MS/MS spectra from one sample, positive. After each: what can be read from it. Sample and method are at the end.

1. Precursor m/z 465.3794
89.060 (1.000)
133.087 (0.748)
283.177 (0.212)
177.114 (0.206)
85.100 (0.181)
113.133 (0.078) "C8H17+"
99.117 (0.076) "C7H15+"
183.211 (0.069) "C13H27+"
252.167 (0.061)
127.150 (0.055)
195.123 (0.055) "C8H19O5+"
134.091 (0.050)
239.145 (0.048)
90.063 (0.045)
107.070 (0.042) "C4H11O3+"
240.158 (0.029)
151.100 (0.026)
135.102 (0.025)
271.275 (0.025)
284.180 (0.022)
87.047 (0.021)
377.326 (0.021)
315.297 (0.020)
ID: Likely formula C25H52O7 ([M+H]+, ion C25H53O7+). Likely class: Organooxygen compounds. Retention time: 6.2 min.
Candidates for C25H52O7 [M+H]+, with the chance of each: CCCCCCCCCCCCCOCCOCCOCCOCCOCCOCCO: 0.30; CC(C)CCCCCCCCCCOCCOCCOCCOCCOCCOCCO: 0.05; other: 0.65

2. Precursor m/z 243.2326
85.101 (1.000) "C6H13+ (loss of C9H18O2)"
243.233 (0.938) "precursor"
135.119 (0.190)
198.129 (0.171)
103.075 (0.168) "C5H11O2+ (loss of C10H20)"
111.117 (0.165) "C8H15+ (loss of C7H16O2)"
121.089 (0.148)
168.149 (0.123)
89.059 (0.119)
227.147 (0.119)
149.134 (0.116)
121.059 (0.113)
101.063 (0.103)
193.120 (0.103)
99.117 (0.100) "C7H15+ (loss of C8H16O2)"
187.172 (0.100)
208.008 (0.094)
153.070 (0.090)
159.969 (0.090)
221.033 (0.090)
117.090 (0.087)
221.131 (0.087)
95.084 (0.081)
97.065 (0.077) "C6H9O+ (loss of C9H22O)"
111.082 (0.077)
149.061 (0.074)
83.039 (0.071)
167.181 (0.071)
ID: Likely formula C15H30O2 ([M+H]+, ion C15H31O2+). Likely class: Fatty Acyls. Retention time: 6.7 min.

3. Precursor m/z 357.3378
83.086 (1.000) "C6H11+"
85.102 (0.708) "C6H13+"
121.102 (0.648) "C9H13+"
303.305 (0.537) "C22H39+ (loss of 3 H2O)"
81.071 (0.508) "C6H9+"
139.111 (0.494)
321.314 (0.494)
97.102 (0.461) "C7H13+"
125.099 (0.406)
149.133 (0.388) "C11H17+"
163.149 (0.386) "C12H19+ (loss of C10H26O3)"
111.117 (0.358) "C8H15+"
97.064 (0.342) "C6H9O+"
109.100 (0.337)
93.070 (0.331) "C7H9+"
135.115 (0.329)
304.310 (0.323)
195.175 (0.317) "C13H23O+ (loss of C9H22O2)"
247.239 (0.281)
99.118 (0.279)
101.061 (0.248)
209.192 (0.242)
191.180 (0.238) "C14H23+ (loss of C8H22O3)"
223.205 (0.199)
123.116 (0.193)
129.091 (0.181) "C7H13O2+"
153.129 (0.181)
167.146 (0.154)
ID: Likely formula C22H44O3 ([M+H]+, ion C22H45O3+). Likely class: Fatty Acyls. Retention time: 7.2 min.
Candidates for C22H44O3 [M+H]+, with the chance of each: 22-hydroxydocosanoate, O=C(O)CCCCCCCCCCCCCCCCCCCCCO: 0.31; 9-hydroxydocosanoic acid, CCCCCCCCCCCCCC(O)CCCCCCCC(=O)O: 0.03; other: 0.66

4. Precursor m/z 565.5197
265.253 (1.000) "C18H33O+"
135.117 (0.207) "C10H15+"
247.241 (0.186)
283.264 (0.178) "C18H35O2+"
81.069 (0.147) "C6H9+"
149.133 (0.141) "C11H17+"
83.086 (0.127) "C6H11+"
529.499 (0.125) "C36H65O2+ (loss of 2 H2O)"
95.085 (0.124) "C7H11+"
139.113 (0.117)
266.256 (0.110)
97.101 (0.106) "C7H13+"
121.101 (0.100) "C9H13+"
109.100 (0.091)
248.247 (0.084)
163.149 (0.079) "C12H19+"
129.092 (0.076) "C7H13O2+"
153.129 (0.073)
85.101 (0.071) "C6H13+"
191.180 (0.070) "C14H23+"
199.170 (0.061) "C12H23O2+"
167.146 (0.060)
547.507 (0.059) "C36H67O3+ (loss of H2O)"
181.161 (0.054)
282.285 (0.051)
125.132 (0.048) "C9H17+"
143.109 (0.045)
82.075 (0.044)
ID: The ion is C36H69O4+. Likely class: Fatty Acyls. Retention time: 7.3 min.

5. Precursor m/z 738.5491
738.550 (1.000) "precursor"
184.074 (0.170) "C5H15NO4P+"
734.548 (0.080)
735.537 (0.076)
108.085 (0.066)
736.541 (0.053)
485.323 (0.040)
583.388 (0.036)
112.082 (0.035)
367.218 (0.034)
144.075 (0.033)
454.296 (0.033)
516.841 (0.033)
135.079 (0.030)
688.130 (0.030)
213.148 (0.030)
286.048 (0.030) "C11H13NO6P+"
484.312 (0.030)
687.130 (0.030)
124.086 (0.029)
225.037 (0.029)
734.616 (0.029)
204.053 (0.028)
211.022 (0.027)
705.466 (0.027)
736.612 (0.027)
95.086 (0.026) "C7H11+"
125.091 (0.026)
ID: Lipid: PC O-34:5 (C42H76NO7P, [M+H]+). Sum composition; the individual chains are not resolved. Retention time: 8.6 min.

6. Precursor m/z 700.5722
264.270 (1.000) "C18H34N+"
682.561 (0.396) "C40H76NO7+ (loss of H2O)"
520.509 (0.373) "C34H66NO2+ (loss of C6H12O6)"
683.565 (0.240)
697.414 (0.212)
265.274 (0.137)
502.499 (0.128) "C34H64NO+ (loss of C6H14O7)"
521.517 (0.126)
698.426 (0.119)
252.269 (0.093) "C17H34N+"
282.279 (0.083) "C18H36NO+"
503.499 (0.072)
684.564 (0.041)
283.284 (0.036)
117.092 (0.036)
522.515 (0.036)
504.519 (0.028)
81.030 (0.027)
115.075 (0.022)
438.796 (0.021)
490.499 (0.020)
ID: Fragments are those of a hexosylceramide. Mass fits HexCer 18:1;O2/16:0, C40H77NO8, as [M+H]+. Retention time: 8.8 min.

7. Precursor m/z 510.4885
264.270 (1.000)
236.240 (0.581)
265.275 (0.283)
492.480 (0.176) "C32H62NO2+ (loss of H2O)"
256.266 (0.112)
474.466 (0.077)
252.269 (0.072) "C17H34N+"
82.066 (0.070)
282.281 (0.065)
492.441 (0.065)
237.243 (0.061)
149.130 (0.051)
93.068 (0.049)
215.785 (0.049)
462.454 (0.044)
224.243 (0.042)
415.816 (0.039)
179.073 (0.035)
493.489 (0.035)
140.141 (0.033)
202.030 (0.033)
141.100 (0.033)
309.244 (0.033)
110.105 (0.031)
116.070 (0.031)
83.049 (0.030)
103.055 (0.030)
189.861 (0.030)
ID: Head-group and chain ions give ceramide: Cer 18:1;O2/14:0, C32H63NO3, [M+H]+. Double-bond positions are not determined. Retention time: 9.2 min.

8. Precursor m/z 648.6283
264.270 (1.000) "C18H34N+"
630.619 (0.325) "C42H80NO2+ (loss of H2O)"
265.274 (0.169)
631.620 (0.135)
282.279 (0.102) "C18H36NO+"
612.614 (0.083)
252.273 (0.066)
337.105 (0.062)
338.107 (0.044)
283.281 (0.043)
600.617 (0.037)
613.613 (0.036)
646.537 (0.034)
193.123 (0.029)
95.085 (0.028)
264.203 (0.027)
632.620 (0.027)
645.543 (0.026)
646.474 (0.025)
82.066 (0.024)
311.294 (0.023)
601.609 (0.022)
168.874 (0.022)
266.266 (0.021)
349.347 (0.021)
633.632 (0.020)
ID: Lipid: Cer 18:1;O2/24:1 (C42H81NO3, [M+H]+). Double-bond positions are not determined. Retention time: 9.3 min.

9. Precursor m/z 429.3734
429.375 (1.000) "precursor"
165.092 (0.982) "C10H13O2+"
163.112 (0.202) "C11H15O+"
166.096 (0.177)
149.097 (0.146) "C10H13O+"
109.101 (0.134) "C8H13+"
85.100 (0.117)
191.113 (0.093)
135.080 (0.084) "C9H11O+"
177.096 (0.083)
219.138 (0.082) "C14H19O2+"
119.087 (0.082)
401.343 (0.082) "C27H45O2+ (loss of C2H4)"
215.144 (0.081) "C15H19O+"
164.084 (0.076)
95.084 (0.075)
137.094 (0.069)
133.096 (0.068)
303.232 (0.067) "C20H31O2+ (loss of C9H18)"
86.102 (0.065)
175.120 (0.064)
123.078 (0.061)
130.078 (0.056)
173.017 (0.056)
107.052 (0.054)
147.083 (0.051)
205.122 (0.048) "C13H17O2+"
233.152 (0.047)
ID: The ion is C29H49O2+. Retention time: 9.6 min.

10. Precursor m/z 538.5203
264.270 (1.000) "C18H34N+"
520.510 (0.187) "C34H66NO2+ (loss of H2O)"
265.274 (0.169)
282.279 (0.161) "C18H36NO+"
252.268 (0.068) "C17H34N+"
82.065 (0.046) "C5H8N+"
283.289 (0.044)
521.514 (0.041)
299.308 (0.039)
502.492 (0.039)
490.491 (0.023)
ID: ceramide; Cer 18:1;O2/16:0; C34H67NO3; [M+H]+. Double-bond positions are not determined. Retention time: 9.8 min.

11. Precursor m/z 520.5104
264.270 (1.000) "C18H34N+"
265.272 (0.153)
299.060 (0.131)
282.283 (0.112)
520.512 (0.082) "precursor"
252.274 (0.072)
253.277 (0.039)
502.508 (0.038)
81.068 (0.036)
223.064 (0.032)
490.500 (0.032)
345.972 (0.031)
96.080 (0.030)
225.038 (0.025)
281.048 (0.024)
82.067 (0.024)
503.515 (0.024)
167.056 (0.023)
256.262 (0.023)
107.088 (0.022)
236.237 (0.022)
111.045 (0.021)
283.029 (0.020)
ID: The ion is C34H66NO2+. This ion alone may not settle the call. Retention time: 9.8 min.

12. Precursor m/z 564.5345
264.269 (1.000) "C18H34N+"
282.281 (0.288)
546.524 (0.263) "C36H68NO2+ (loss of H2O)"
265.255 (0.208)
247.243 (0.128) "C18H31+"
267.270 (0.110)
97.101 (0.102) "C7H13+"
81.069 (0.090)
82.065 (0.088) "C5H8N+"
263.239 (0.088)
283.278 (0.088)
252.265 (0.083)
109.103 (0.077)
85.100 (0.075)
547.530 (0.073)
285.284 (0.065)
516.517 (0.065)
245.230 (0.061)
83.085 (0.060) "C6H11+"
95.085 (0.060) "C7H11+"
561.505 (0.056)
262.254 (0.054) "C18H32N+"
149.134 (0.050) "C11H17+"
309.330 (0.048)
266.255 (0.046)
91.055 (0.042) "C7H7+"
121.099 (0.041)
125.093 (0.041)
ID: [M+H]+ of Cer 18:1;O2/18:1, C36H69NO3 (rule-based lipid annotation). Double-bond positions are not determined. Retention time: 9.9 min.

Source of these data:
Source: Homo sapiens
Instrument: maXis
Sample: clinical group: vaginal birth; extract: 90% EtOH; material: stool; treatment: antibiotic use within <1 week
Study: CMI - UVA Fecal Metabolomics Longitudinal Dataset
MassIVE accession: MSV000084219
